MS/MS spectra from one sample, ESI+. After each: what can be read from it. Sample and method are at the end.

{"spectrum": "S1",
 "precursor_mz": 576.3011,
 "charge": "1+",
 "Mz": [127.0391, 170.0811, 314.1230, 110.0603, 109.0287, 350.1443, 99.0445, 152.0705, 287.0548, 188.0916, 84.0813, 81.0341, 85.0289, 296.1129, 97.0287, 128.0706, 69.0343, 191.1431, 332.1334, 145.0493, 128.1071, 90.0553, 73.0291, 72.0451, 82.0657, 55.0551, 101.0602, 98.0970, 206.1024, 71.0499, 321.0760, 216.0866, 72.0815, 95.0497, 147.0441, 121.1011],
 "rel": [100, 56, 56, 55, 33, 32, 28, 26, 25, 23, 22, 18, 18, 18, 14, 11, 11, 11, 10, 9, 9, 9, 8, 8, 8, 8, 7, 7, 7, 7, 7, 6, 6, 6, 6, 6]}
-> Ion formula C27H46NO12+; adduct and structure open. CE 27.5.
Peak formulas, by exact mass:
55.0551: C4H7+
69.0343: C4H5O+
71.0499: C4H7O+
72.0451: C3H6NO+
72.0815: C4H10N+
73.0291: C3H5O2+
81.0341: C5H5O+
82.0657: C5H8N+
84.0813: C5H10N+
85.0289: C4H5O2+
90.0553: C3H8NO2+
95.0497: C6H7O+
97.0287: C5H5O2+
98.0970: C6H12N+
99.0445: C5H7O2+
101.0602: C5H9O2+
109.0287: C6H5O2+
110.0603: C6H8NO+
121.1011: C9H13+
127.0391: C6H7O3+
128.0706: C6H10NO2+
128.1071: C7H14NO+
145.0493: C6H9O4+
147.0441: C9H7O2+
152.0705: C8H10NO2+
170.0811: C8H12NO3+
188.0916: C8H14NO4+
191.1431: C13H19O+
206.1024: C8H16NO5+
216.0866: C9H14NO5+
287.0548: C15H11O6+
296.1129: C14H18NO6+
314.1230: C14H20NO7+
332.1334: C14H22NO8+
350.1443: C14H24NO9+

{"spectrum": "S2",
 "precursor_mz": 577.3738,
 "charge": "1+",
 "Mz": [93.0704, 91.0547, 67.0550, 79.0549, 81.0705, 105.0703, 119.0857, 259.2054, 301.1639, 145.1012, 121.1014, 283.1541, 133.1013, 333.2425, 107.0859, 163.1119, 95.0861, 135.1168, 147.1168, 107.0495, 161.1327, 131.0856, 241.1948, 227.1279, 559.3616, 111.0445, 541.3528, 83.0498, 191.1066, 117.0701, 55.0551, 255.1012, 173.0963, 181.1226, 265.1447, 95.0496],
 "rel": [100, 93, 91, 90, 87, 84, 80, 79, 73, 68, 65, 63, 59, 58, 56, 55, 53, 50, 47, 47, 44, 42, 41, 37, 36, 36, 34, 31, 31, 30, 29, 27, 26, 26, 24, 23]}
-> Ion formula C33H53O8+; adduct and structure open. CE 27.5.
Peak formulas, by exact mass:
55.0551: C4H7+
67.0550: C5H7+
79.0549: C6H7+
81.0705: C6H9+
83.0498: C5H7O+
91.0547: C7H7+
93.0704: C7H9+
95.0496: C6H7O+
95.0861: C7H11+
105.0703: C8H9+
107.0495: C7H7O+
107.0859: C8H11+
111.0445: C6H7O2+
117.0701: C9H9+
119.0857: C9H11+
121.1014: C9H13+
131.0856: C10H11+
133.1013: C10H13+
135.1168: C10H15+
145.1012: C11H13+
147.1168: C11H15+
161.1327: C12H17+
163.1119: C11H15O+
173.0963: C12H13O+
181.1226: C11H17O2+
191.1066: C12H15O2+
227.1279: C12H19O4+
241.1948: C18H25+
255.1012: C16H15O3+
259.2054: C18H27O+
265.1447: C15H21O4+
283.1541: C15H23O5+
301.1639: C15H25O6+
333.2425: C21H33O3+
541.3528: C33H49O6+ loss of 2 H2O
559.3616: C33H51O7+ loss of H2O

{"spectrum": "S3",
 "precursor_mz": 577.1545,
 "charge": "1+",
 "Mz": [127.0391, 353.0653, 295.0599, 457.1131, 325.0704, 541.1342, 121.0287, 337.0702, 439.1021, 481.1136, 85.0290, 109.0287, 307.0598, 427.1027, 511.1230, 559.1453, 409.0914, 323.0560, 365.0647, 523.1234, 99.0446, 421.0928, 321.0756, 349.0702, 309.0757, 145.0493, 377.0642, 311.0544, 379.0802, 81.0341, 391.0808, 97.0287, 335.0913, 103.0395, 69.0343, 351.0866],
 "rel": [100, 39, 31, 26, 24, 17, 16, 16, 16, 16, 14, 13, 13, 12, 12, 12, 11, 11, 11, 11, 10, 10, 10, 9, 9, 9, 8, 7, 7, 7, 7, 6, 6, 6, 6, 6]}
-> Likely formula C27H28O14 ([M+H]+, ion C27H29O14+). CE 27.5.
Peak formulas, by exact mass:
69.0343: C4H5O+
81.0341: C5H5O+
85.0290: C4H5O2+
97.0287: C5H5O2+
99.0446: C5H7O2+
103.0395: C4H7O3+
109.0287: C6H5O2+
121.0287: C7H5O2+
127.0391: C6H7O3+
145.0493: C6H9O4+
295.0599: C17H11O5+
307.0598: C18H11O5+
309.0757: C18H13O5+
311.0544: C17H11O6+
321.0756: C19H13O5+
323.0560: C18H11O6+
325.0704: C18H13O6+
335.0913: C20H15O5+
337.0702: C19H13O6+
349.0702: C20H13O6+
351.0866: C20H15O6+
353.0653: C19H13O7+
365.0647: C20H13O7+
379.0802: C21H15O7+
409.0914: C22H17O8+
427.1027: C22H19O9+
439.1021: C23H19O9+
457.1131: C23H21O10+
481.1136: C25H21O10+ loss of C2H8O4
511.1230: C26H23O11+ loss of CH6O3
523.1234: C27H23O11+ loss of 3 H2O
541.1342: C27H25O12+ loss of 2 H2O
559.1453: C27H27O13+ loss of H2O

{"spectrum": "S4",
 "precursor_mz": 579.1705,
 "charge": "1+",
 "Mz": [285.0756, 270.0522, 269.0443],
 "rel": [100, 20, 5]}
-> Ion formula C27H31O14+; adduct and structure open. Likely class: Isoflavonoids. CE 27.5.
Peak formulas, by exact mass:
269.0443: C15H9O5+
270.0522: C15H10O5+•
285.0756: C16H13O5+

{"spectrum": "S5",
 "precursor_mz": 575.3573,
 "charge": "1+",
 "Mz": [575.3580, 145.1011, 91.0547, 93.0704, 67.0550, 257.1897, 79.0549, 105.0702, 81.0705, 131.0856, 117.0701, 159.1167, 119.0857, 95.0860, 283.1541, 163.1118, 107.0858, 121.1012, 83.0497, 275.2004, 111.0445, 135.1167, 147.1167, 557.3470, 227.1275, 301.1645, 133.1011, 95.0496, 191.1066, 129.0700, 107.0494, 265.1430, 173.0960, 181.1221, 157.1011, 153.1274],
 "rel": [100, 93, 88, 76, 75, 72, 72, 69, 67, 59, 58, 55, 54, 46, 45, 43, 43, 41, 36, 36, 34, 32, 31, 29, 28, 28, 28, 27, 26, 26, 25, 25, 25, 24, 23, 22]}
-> Ion formula C33H51O8+; adduct and structure open. CE 27.5.
Peak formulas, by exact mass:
67.0550: C5H7+
79.0549: C6H7+
81.0705: C6H9+
83.0497: C5H7O+
91.0547: C7H7+
93.0704: C7H9+
95.0496: C6H7O+
95.0860: C7H11+
105.0702: C8H9+
107.0494: C7H7O+
107.0858: C8H11+
111.0445: C6H7O2+
117.0701: C9H9+
119.0857: C9H11+
121.1012: C9H13+
129.0700: C10H9+
131.0856: C10H11+
133.1011: C10H13+
135.1167: C10H15+
145.1011: C11H13+
147.1167: C11H15+
153.1274: C10H17O+
157.1011: C12H13+
159.1167: C12H15+
163.1118: C11H15O+
173.0960: C12H13O+
181.1221: C11H17O2+
191.1066: C12H15O2+
227.1275: C12H19O4+
257.1897: C18H25O+
265.1430: C15H21O4+
275.2004: C18H27O2+
283.1541: C15H23O5+
301.1645: C15H25O6+
557.3470: C33H49O7+ loss of H2O
575.3580: C33H51O8+ (precursor)

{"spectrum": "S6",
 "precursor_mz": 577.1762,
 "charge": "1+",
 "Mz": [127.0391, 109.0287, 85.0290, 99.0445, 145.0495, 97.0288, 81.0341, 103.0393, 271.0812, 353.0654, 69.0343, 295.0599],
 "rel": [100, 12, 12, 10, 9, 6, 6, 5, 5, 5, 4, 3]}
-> Ion formula C24H33O16+; adduct and structure open. Likely class: Saccharolipids. CE 27.5.
Peak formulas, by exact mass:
69.0343: C4H5O+
81.0341: C5H5O+
85.0290: C4H5O2+
97.0288: C5H5O2+
99.0445: C5H7O2+
103.0393: C4H7O3+
109.0287: C6H5O2+
127.0391: C6H7O3+
145.0495: C6H9O4+
271.0812: C12H15O7+

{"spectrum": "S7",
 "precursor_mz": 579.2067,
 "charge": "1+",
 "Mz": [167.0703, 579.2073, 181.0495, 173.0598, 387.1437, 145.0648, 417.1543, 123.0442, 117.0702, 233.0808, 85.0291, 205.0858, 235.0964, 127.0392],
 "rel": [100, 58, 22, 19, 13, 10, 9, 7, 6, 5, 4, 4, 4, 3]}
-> Ion formula C28H35O13+; adduct and structure open. Likely class: Lignan glycosides. CE 27.5.
Peak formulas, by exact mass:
85.0291: C4H5O2+
117.0702: C9H9+
123.0442: C7H7O2+
145.0648: C10H9O+
167.0703: C9H11O3+
173.0598: C11H9O2+
181.0495: C9H9O4+
205.0858: C12H13O3+
233.0808: C13H13O4+
387.1437: C21H23O7+
417.1543: C22H25O8+
579.2073: C28H35O13+ (precursor)
Chance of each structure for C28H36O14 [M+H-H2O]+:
COc1cc(C2OCC3(OC4OC(CO)C(O)C(O)C4O)C(c4cc(OC)c(O)c(OC)c4)OCC23)cc(OC)c1O, p=0.15
not listed, p=0.85

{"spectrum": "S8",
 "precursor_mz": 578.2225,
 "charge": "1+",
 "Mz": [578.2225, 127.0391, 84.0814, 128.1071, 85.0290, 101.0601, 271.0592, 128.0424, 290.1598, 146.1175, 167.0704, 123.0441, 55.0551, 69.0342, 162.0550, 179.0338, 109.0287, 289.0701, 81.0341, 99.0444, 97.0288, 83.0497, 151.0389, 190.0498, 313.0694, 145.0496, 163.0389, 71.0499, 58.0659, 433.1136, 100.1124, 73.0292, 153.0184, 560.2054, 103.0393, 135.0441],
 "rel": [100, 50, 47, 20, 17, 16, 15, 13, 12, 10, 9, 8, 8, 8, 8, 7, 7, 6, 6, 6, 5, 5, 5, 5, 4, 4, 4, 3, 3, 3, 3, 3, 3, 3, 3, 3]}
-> Likely formula C28H35NO12 ([M+H]+, ion C28H36NO12+). CE 27.5.
Peak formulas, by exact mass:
55.0551: C4H7+
58.0659: C3H8N+
69.0342: C4H5O+
71.0499: C4H7O+
73.0292: C3H5O2+
81.0341: C5H5O+
83.0497: C5H7O+
84.0814: C5H10N+
85.0290: C4H5O2+
97.0288: C5H5O2+
99.0444: C5H7O2+
100.1124: C6H14N+
101.0601: C5H9O2+
103.0393: C4H7O3+
109.0287: C6H5O2+
123.0441: C7H7O2+
127.0391: C6H7O3+
128.1071: C7H14NO+
135.0441: C8H7O2+
145.0496: C6H9O4+
146.1175: C7H16NO2+
151.0389: C8H7O3+
153.0184: C7H5O4+
162.0550: C9H8NO2+
163.0389: C9H7O3+
167.0704: C9H11O3+
179.0338: C9H7O4+
190.0498: C10H8NO3+
289.0701: C15H13O6+
290.1598: C13H24NO6+
433.1136: C21H21O10+
578.2225: C28H36NO12+ (precursor)

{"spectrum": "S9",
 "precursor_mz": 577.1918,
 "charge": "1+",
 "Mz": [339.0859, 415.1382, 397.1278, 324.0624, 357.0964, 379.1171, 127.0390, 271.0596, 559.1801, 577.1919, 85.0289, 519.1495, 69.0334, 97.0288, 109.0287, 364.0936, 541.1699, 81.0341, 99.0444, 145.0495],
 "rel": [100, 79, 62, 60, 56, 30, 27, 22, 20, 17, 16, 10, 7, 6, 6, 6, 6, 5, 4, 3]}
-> Ion formula C28H33O13+; adduct and structure open. CE 27.5.
Peak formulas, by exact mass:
69.0334: C4H5O+
81.0341: C5H5O+
85.0289: C4H5O2+
97.0288: C5H5O2+
109.0287: C6H5O2+
127.0390: C6H7O3+
271.0596: C15H11O5+
324.0624: C18H12O6+•
339.0859: C19H15O6+
357.0964: C19H17O7+
379.1171: C22H19O6+
397.1278: C22H21O7+
415.1382: C22H23O8+
519.1495: C25H27O12+ loss of C3H6O
541.1699: C28H29O11+ loss of 2 H2O
559.1801: C28H31O12+ loss of H2O
577.1919: C28H33O13+ (precursor)

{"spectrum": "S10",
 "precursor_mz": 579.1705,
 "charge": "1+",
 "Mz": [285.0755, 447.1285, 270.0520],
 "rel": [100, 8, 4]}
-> Likely formula C27H30O14 ([M+H]+, ion C27H31O14+). Likely class: Isoflavonoids. CE 27.5.
Peak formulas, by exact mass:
285.0755: C16H13O5+
447.1285: C22H23O10+
Chance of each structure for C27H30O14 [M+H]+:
Lanceolarin, COc1ccc(-c2coc3cc(OC4OC(COC5OCC(O)(CO)C5O)C(O)C(O)C4O)cc(O)c3c2=O)cc1, p=0.07
COc1ccc(-c2coc3cc(OC4OC(CO)C(O)C(O)C4OC4OCC(O)(CO)C4O)cc(O)c3c2=O)cc1, p=0.03
not listed, p=0.90

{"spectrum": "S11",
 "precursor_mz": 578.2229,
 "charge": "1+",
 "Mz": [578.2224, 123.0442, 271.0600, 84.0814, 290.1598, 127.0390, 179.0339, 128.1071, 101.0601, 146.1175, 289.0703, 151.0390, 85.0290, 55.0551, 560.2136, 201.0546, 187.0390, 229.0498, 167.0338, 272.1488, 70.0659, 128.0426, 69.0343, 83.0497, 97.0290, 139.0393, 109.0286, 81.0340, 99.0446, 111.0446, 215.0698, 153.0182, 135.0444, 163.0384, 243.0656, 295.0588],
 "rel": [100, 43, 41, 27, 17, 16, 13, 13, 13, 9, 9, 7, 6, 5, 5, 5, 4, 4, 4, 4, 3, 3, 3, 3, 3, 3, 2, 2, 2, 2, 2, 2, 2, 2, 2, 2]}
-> Ion formula C28H36NO12+; adduct and structure open. CE 27.5.
Peak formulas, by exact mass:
55.0551: C4H7+
69.0343: C4H5O+
70.0659: C4H8N+
81.0340: C5H5O+
83.0497: C5H7O+
84.0814: C5H10N+
85.0290: C4H5O2+
97.0290: C5H5O2+
99.0446: C5H7O2+
101.0601: C5H9O2+
109.0286: C6H5O2+
111.0446: C6H7O2+
123.0442: C7H7O2+
127.0390: C6H7O3+
128.1071: C7H14NO+
135.0444: C8H7O2+
139.0393: C7H7O3+
146.1175: C7H16NO2+
151.0390: C8H7O3+
153.0182: C7H5O4+
163.0384: C9H7O3+
167.0338: C8H7O4+
179.0339: C9H7O4+
187.0390: C11H7O3+
201.0546: C12H9O3+
215.0698: C13H11O3+
229.0498: C13H9O4+
243.0656: C14H11O4+
271.0600: C15H11O5+
272.1488: C13H22NO5+
289.0703: C15H13O6+
290.1598: C13H24NO6+
560.2136: C28H34NO11+ loss of H2O
578.2224: C28H36NO12+ (precursor)

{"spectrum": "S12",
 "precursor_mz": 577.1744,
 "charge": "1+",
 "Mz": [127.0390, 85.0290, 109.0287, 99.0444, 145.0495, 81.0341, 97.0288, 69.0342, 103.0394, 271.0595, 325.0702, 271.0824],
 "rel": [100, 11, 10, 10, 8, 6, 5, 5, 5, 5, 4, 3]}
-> Ion formula C24H33O16+; adduct and structure open. Likely class: Saccharolipids. CE 27.5.
Peak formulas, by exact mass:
69.0342: C4H5O+
81.0341: C5H5O+
85.0290: C4H5O2+
97.0288: C5H5O2+
99.0444: C5H7O2+
103.0394: C4H7O3+
109.0287: C6H5O2+
127.0390: C6H7O3+
145.0495: C6H9O4+
271.0595: C15H11O5+

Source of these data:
Organism listed for the study: Ormosia hosiei
Acquired on: Q Exactive
Dataset: Reference metabolome of Ormosia hosiei, several tissues, redundant spectra removed
